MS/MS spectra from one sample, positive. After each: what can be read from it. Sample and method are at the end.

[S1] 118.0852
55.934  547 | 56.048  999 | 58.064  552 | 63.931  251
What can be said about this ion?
The ion is C5H12NO2+. (p = 0.98). Elutes at 0.3 min.
Fragment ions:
56.048 C3H6N+
58.064 C3H8N+

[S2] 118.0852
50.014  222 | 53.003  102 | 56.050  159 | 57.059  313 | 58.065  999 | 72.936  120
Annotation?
The ion is C5H12NO2+. (p = 1.00). Elutes at 0.6 min.
Fragment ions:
53.003 C3HO+
56.050 C3H6N+
58.065 C3H8N+

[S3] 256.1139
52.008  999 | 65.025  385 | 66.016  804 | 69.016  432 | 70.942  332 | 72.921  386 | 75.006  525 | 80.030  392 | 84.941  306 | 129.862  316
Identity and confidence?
No annotation. Elutes at 0.8 min.

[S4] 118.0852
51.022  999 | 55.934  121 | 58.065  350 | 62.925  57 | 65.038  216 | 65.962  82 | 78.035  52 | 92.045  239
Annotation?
The ion is C5H12NO2+. (p = 0.91). Elutes at 0.8 min.
Fragment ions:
51.022 C4H3+
58.065 C3H8N+
65.038 C5H5+

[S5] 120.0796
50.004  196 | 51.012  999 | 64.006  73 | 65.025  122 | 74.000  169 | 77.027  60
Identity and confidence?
The ion is C8H10N+. (p = 0.99). Elutes at 1.0 min.
Fragment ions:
50.004 C3N+

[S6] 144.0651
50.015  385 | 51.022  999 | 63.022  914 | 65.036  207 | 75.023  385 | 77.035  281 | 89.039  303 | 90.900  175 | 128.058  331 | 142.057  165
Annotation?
The ion is C6H10NO3+. (p = 0.90). Elutes at 1.3 min.
Fragment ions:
51.022 C4H3+
63.022 C5H3+

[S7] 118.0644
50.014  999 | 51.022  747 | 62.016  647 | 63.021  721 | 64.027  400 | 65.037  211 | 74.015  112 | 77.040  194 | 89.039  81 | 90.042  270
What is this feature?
The ion is C8H8N+. (p = 1.00). Elutes at 1.4 min.
Fragment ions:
51.022 C4H3+
63.021 C5H3+
77.040 C6H5+
89.039 C7H5+

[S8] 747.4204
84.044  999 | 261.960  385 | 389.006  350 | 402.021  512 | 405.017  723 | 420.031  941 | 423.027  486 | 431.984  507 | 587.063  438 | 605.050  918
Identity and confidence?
Unknown. Elutes at 1.6 min.

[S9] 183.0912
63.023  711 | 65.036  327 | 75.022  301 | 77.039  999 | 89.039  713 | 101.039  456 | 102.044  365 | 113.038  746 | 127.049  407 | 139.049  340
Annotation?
C12H11N2+; most likely C12H10N2 as [M+H]+. No structure assigned. (p = 0.96). Elutes at 1.7 min.
Fragment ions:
63.023 C5H3+
77.039 C6H5+
89.039 C7H5+
101.039 C8H5+
113.038 C9H5+
Structure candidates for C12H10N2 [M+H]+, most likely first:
7% 5,10-dihydrophenazine, c1ccc2c(c1)Nc1ccccc1N2
5% 9H-carbazol-3-amine, Nc1ccc2[nH]c3ccccc3c2c1
88% not listed

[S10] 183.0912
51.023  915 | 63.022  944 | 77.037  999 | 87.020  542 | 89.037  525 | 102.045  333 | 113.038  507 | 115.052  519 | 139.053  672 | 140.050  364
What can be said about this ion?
C12H11N2+; most likely C12H10N2 as [M+H]+. No structure assigned. (p = 0.97). Elutes at 1.7 min.
Fragment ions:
51.023 C4H3+
63.022 C5H3+
77.037 C6H5+
89.037 C7H5+
113.038 C9H5+
139.053 C11H7+
140.050 C10H6N+
Structure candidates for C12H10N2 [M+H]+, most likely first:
7% 5,10-dihydrophenazine, c1ccc2c(c1)Nc1ccccc1N2
5% 9H-carbazol-3-amine, Nc1ccc2[nH]c3ccccc3c2c1
88% not listed

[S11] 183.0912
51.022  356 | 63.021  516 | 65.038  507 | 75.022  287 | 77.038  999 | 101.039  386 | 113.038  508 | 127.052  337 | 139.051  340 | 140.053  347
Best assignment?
C12H11N2+; most likely C12H10N2 as [M+H]+. No structure assigned. (p = 0.96). Elutes at 1.7 min.
Fragment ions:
51.022 C4H3+
63.021 C5H3+
65.038 C5H5+
77.038 C6H5+
101.039 C8H5+
113.038 C9H5+
Structure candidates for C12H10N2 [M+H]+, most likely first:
7% 5,10-dihydrophenazine, c1ccc2c(c1)Nc1ccccc1N2
5% 9H-carbazol-3-amine, Nc1ccc2[nH]c3ccccc3c2c1
88% not listed

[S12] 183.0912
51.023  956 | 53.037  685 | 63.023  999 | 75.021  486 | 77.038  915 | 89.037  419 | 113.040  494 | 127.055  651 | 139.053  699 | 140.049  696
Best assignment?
C12H11N2+; most likely C12H10N2 as [M+H]+. No structure assigned. (p = 0.95). Elutes at 1.7 min.
Fragment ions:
51.023 C4H3+
63.023 C5H3+
77.038 C6H5+
89.037 C7H5+
113.040 C9H5+
127.055 C10H7+
139.053 C11H7+
140.049 C10H6N+
Structure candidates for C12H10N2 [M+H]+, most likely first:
7% 5,10-dihydrophenazine, c1ccc2c(c1)Nc1ccccc1N2
5% 9H-carbazol-3-amine, Nc1ccc2[nH]c3ccccc3c2c1
88% not listed

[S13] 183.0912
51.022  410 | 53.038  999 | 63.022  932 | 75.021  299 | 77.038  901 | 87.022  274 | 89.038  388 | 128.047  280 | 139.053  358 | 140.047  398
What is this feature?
C12H11N2+; most likely C12H10N2 as [M+H]+. No structure assigned. (p = 0.96). Elutes at 1.7 min.
Fragment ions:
51.022 C4H3+
53.038 C4H5+
63.022 C5H3+
77.038 C6H5+
89.038 C7H5+
128.047 C9H6N+
139.053 C11H7+
Structure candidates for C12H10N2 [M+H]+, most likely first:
19% 5,10-dihydrophenazine, c1ccc2c(c1)Nc1ccccc1N2
4% 9H-carbazol-3-amine, Nc1ccc2[nH]c3ccccc3c2c1
77% not listed

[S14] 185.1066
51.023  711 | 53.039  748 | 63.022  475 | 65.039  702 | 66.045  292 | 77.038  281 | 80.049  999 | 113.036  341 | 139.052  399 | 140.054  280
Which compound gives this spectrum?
C12H13N2+; most likely C12H12N2 as [M+H]+. No structure assigned. (p = 0.99). Elutes at 1.8 min.
Fragment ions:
51.023 C4H3+
53.039 C4H5+
63.022 C5H3+
65.039 C5H5+
77.038 C6H5+
80.049 C5H6N+

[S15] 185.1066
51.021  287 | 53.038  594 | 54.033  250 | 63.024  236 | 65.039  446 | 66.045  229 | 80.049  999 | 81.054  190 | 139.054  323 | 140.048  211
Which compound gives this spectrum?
C12H13N2+; most likely C12H12N2 as [M+H]+. No structure assigned. (p = 0.98). Elutes at 1.8 min.
Fragment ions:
51.021 C4H3+
53.038 C4H5+
54.033 C3H4N+
63.024 C5H3+
65.039 C5H5+
80.049 C5H6N+
139.054 C11H7+
140.048 C10H6N+

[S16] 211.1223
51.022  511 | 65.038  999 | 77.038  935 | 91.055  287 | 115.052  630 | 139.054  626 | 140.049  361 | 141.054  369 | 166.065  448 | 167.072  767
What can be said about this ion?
C14H15N2+; most likely C14H14N2 as [M+H]+. No structure assigned. (p = 0.88). Elutes at 1.8 min.
Fragment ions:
51.022 C4H3+
65.038 C5H5+
77.038 C6H5+
91.055 C7H7+
115.052 C9H7+
139.054 C11H7+
140.049 C10H6N+
166.065 C12H8N+
Structure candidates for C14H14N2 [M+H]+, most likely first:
7% N,N-diphenylaziridin-1-amine, c1ccc(N(c2ccccc2)N2CC2)cc1
5% 2-ethenyl-1,1-diphenylhydrazine, C=CNN(c1ccccc1)c1ccccc1
88% not listed

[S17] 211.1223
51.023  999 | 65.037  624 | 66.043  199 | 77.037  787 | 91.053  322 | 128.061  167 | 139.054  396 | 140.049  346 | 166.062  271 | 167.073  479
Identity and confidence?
C14H15N2+; most likely C14H14N2 as [M+H]+. No structure assigned. (p = 0.88). Elutes at 1.8 min.
Fragment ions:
51.023 C4H3+
65.037 C5H5+
77.037 C6H5+
91.053 C7H7+
139.054 C11H7+
140.049 C10H6N+
Structure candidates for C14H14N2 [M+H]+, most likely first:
7% N,N-diphenylaziridin-1-amine, c1ccc(N(c2ccccc2)N2CC2)cc1
5% 2-ethenyl-1,1-diphenylhydrazine, C=CNN(c1ccccc1)c1ccccc1
88% not listed

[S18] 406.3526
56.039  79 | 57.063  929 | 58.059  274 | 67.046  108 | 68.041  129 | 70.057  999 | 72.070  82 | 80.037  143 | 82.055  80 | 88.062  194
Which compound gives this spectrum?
No confident match or formula. Elutes at 2.0 min.

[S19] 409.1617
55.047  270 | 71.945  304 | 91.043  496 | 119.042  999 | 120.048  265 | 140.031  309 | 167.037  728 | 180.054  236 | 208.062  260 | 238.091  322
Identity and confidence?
Not annotated. Elutes at 2.0 min.

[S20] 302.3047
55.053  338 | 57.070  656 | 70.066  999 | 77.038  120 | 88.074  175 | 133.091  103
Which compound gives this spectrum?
The ion is C18H40NO2+. (p = 0.99). Elutes at 2.2 min.
Fragment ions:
55.053 C4H7+
57.070 C4H9+
70.066 C4H8N+
88.074 C4H10NO+

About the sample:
Source: Antarctic bacteria
Acquired on: Agilent QTOF
Preparation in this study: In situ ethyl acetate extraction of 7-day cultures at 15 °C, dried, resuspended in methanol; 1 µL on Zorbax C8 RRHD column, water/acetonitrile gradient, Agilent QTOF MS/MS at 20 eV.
Medium: CGA
Title: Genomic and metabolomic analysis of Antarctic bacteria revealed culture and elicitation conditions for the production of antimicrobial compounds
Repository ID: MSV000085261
